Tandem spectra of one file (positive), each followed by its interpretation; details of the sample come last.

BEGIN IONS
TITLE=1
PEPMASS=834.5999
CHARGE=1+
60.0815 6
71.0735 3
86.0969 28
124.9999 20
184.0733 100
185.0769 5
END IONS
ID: [M+H]+ of PC 40:6, C48H84NO8P (rule-based lipid annotation). RT = 307 s.
Fragment ions: 60.0815 C3H10N+; 86.0969 C5H12N+; 124.9999 C2H6O4P+; 184.0733 C5H15NO4P+

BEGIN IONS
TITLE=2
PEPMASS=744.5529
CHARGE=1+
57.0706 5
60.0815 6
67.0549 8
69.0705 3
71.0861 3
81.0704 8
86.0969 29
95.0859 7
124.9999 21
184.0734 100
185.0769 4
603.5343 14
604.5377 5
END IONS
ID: Ion formula C41H79NO8P+; adduct and structure open. Likely class: Glycerophospholipids. RT = 309 s.
Fragment ions: 57.0706 C4H9+; 60.0815 C3H10N+; 67.0549 C5H7+; 81.0704 C6H9+; 86.0969 C5H12N+; 95.0859 C7H11+; 124.9999 C2H6O4P+; 184.0734 C5H15NO4P+; 603.5343 C39H71O4+

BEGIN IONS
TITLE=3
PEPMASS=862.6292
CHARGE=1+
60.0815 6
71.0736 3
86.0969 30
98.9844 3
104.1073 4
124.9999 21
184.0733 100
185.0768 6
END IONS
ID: PC 42:6, C50H88NO8P, [M+H]+; phosphatidylcholine by its class-specific fragments. Sum composition; the individual chains are not resolved. RT = 308 s.
Fragment ions: 60.0815 C3H10N+; 86.0969 C5H12N+; 124.9999 C2H6O4P+; 184.0733 C5H15NO4P+

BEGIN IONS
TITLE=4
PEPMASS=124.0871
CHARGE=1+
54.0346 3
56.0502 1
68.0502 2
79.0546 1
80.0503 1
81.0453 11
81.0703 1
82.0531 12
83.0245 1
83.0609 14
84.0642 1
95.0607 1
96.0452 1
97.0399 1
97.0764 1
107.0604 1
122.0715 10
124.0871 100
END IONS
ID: Ion formula C6H10N3+; adduct and structure open. RT = 308 s.
Fragment ions: 54.0346 C3H4N+ (C3H6N2 lost); 56.0502 C3H6N+ (C3H4N2 lost); 68.0502 C4H6N+ (C2H4N2 lost); 80.0503 C5H6N+ (CH4N2 lost); 81.0453 C4H5N2+ (C2H5N lost); 83.0609 C4H7N2+ (C2H3N lost); 95.0607 C5H7N2+ (CH3N lost); 97.0764 C5H9N2+ (HCN lost); 107.0604 C6H7N2+ (NH3 lost); 124.0871 precursor

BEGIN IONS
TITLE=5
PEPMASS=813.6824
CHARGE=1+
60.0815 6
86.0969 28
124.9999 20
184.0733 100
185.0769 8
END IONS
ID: SM 42:2;O2, C47H93N2O6P, [M+H]+; sphingomyelin by its class-specific fragments. Sum composition; the individual chains are not resolved. RT = 308 s.
Fragment ions: 60.0815 C3H10N+; 86.0969 C5H12N+; 124.9999 C2H6O4P+; 184.0733 C5H15NO4P+

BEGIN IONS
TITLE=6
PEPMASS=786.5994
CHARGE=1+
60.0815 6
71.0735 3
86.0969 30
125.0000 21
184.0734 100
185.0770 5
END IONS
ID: Fragments are those of a phosphatidylcholine. Mass fits PC 36:2, C44H84NO8P, as [M+H]+. RT = 310 s.
Fragment ions: 60.0815 C3H10N+; 86.0969 C5H12N+; 125.0000 C2H6O4P+; 184.0734 C5H15NO4P+

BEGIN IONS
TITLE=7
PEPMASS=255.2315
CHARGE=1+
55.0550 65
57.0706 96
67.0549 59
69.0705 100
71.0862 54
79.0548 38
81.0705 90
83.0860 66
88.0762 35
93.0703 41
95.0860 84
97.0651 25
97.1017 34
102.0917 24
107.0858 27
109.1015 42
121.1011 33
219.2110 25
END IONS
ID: Ion formula C16H31O2+; adduct and structure open. Likely class: Fatty Acyls. RT = 310 s.
Fragment ions: 55.0550 C4H7+; 57.0706 C4H9+; 67.0549 C5H7+; 69.0705 C5H9+; 71.0862 C5H11+; 79.0548 C6H7+; 81.0705 C6H9+; 83.0860 C6H11+; 93.0703 C7H9+; 95.0860 C7H11+; 97.0651 C6H9O+; 97.1017 C7H13+; 107.0858 C8H11+; 109.1015 C8H13+; 121.1011 C9H13+; 219.2110 C16H27+ (2 H2O lost)

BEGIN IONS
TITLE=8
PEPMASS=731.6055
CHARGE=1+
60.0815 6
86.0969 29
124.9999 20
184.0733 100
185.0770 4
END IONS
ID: Fragments are those of a sphingomyelin. Mass fits SM 36:1;O2, C41H83N2O6P, as [M+H]+. RT = 308 s.
Fragment ions: 60.0815 C3H10N+; 86.0969 C5H12N+; 124.9999 C2H6O4P+; 184.0733 C5H15NO4P+

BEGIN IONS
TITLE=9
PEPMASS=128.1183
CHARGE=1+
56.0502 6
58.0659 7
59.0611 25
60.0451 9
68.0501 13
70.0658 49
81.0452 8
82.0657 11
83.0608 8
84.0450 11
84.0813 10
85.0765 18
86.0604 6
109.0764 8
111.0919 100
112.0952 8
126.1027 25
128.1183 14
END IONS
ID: Ion formula C6H14N3+; adduct and structure open. RT = 307 s.
Fragment ions: 56.0502 C3H6N+ (C3H8N2 lost); 58.0659 C3H8N+ (C3H6N2 lost); 59.0611 C2H7N2+ (C4H7N lost); 68.0501 C4H6N+ (C2H8N2 lost); 70.0658 C4H8N+ (C2H6N2 lost); 82.0657 C5H8N+ (CH6N2 lost); 83.0608 C4H7N2+ (C2H7N lost); 84.0813 C5H10N+ (CH4N2 lost); 85.0765 C4H9N2+ (C2H5N lost); 111.0919 C6H11N2+ (NH3 lost); 128.1183 precursor

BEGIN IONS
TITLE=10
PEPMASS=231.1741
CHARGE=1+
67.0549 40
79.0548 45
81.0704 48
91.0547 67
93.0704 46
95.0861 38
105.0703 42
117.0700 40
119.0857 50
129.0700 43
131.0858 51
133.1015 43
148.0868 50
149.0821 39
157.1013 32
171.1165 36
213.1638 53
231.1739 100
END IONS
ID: Ion formula C16H23O+; adduct and structure open. RT = 310 s.
Fragment ions: 67.0549 C5H7+; 79.0548 C6H7+; 81.0704 C6H9+; 91.0547 C7H7+; 93.0704 C7H9+; 95.0861 C7H11+; 105.0703 C8H9+; 117.0700 C9H9+; 119.0857 C9H11+; 129.0700 C10H9+; 131.0858 C10H11+; 133.1015 C10H13+ (C6H10O lost); 157.1013 C12H13+ (C4H10O lost); 171.1165 C13H15+ (C3H8O lost); 213.1638 C16H21+ (H2O lost); 231.1739 precursor

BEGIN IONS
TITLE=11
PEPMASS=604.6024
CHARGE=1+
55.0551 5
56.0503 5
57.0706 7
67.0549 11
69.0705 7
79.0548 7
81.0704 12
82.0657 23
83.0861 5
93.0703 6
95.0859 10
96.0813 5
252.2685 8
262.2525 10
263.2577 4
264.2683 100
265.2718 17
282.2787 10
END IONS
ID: Level 3: Cer 18:1;O2/22:0 | C40H79NO3 | [M+H-H2O]+. Double-bond positions are not determined. RT = 310 s.
Fragment ions: 55.0551 C4H7+; 56.0503 C3H6N+; 57.0706 C4H9+; 67.0549 C5H7+; 69.0705 C5H9+; 79.0548 C6H7+; 81.0704 C6H9+; 82.0657 C5H8N+; 83.0861 C6H11+; 93.0703 C7H9+; 95.0859 C7H11+; 96.0813 C6H10N+; 252.2685 C17H34N+; 262.2525 C18H32N+; 264.2683 C18H34N+; 282.2787 C18H36NO+

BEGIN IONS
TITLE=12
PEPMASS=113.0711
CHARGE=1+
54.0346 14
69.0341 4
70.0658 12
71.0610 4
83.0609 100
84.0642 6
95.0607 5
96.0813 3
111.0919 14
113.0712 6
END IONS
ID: Ion formula C5H9N2O+; adduct and structure open. RT = 310 s.
Fragment ions: 54.0346 C3H4N+ (C2H5NO lost); 69.0341 C4H5O+ (CH4N2 lost); 70.0658 C4H8N+ (HNCO lost); 71.0610 C3H7N2+ (C2H2O lost); 83.0609 C4H7N2+ (CH2O lost); 95.0607 C5H7N2+ (H2O lost); 113.0712 precursor
Chance of each structure for C5H8N2O [M+H]+: 2H-pyrimidin-1-ylmethanol, OCN1C=CC=NC1 (23%); N#CCCN1COC1 (in silico) (3%); other (74%)

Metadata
Sample origin: Mus musculus
MS platform: Q Exactive
This injection: method: C8 column, positive mode, Q Exactive; material: heart slices
Title: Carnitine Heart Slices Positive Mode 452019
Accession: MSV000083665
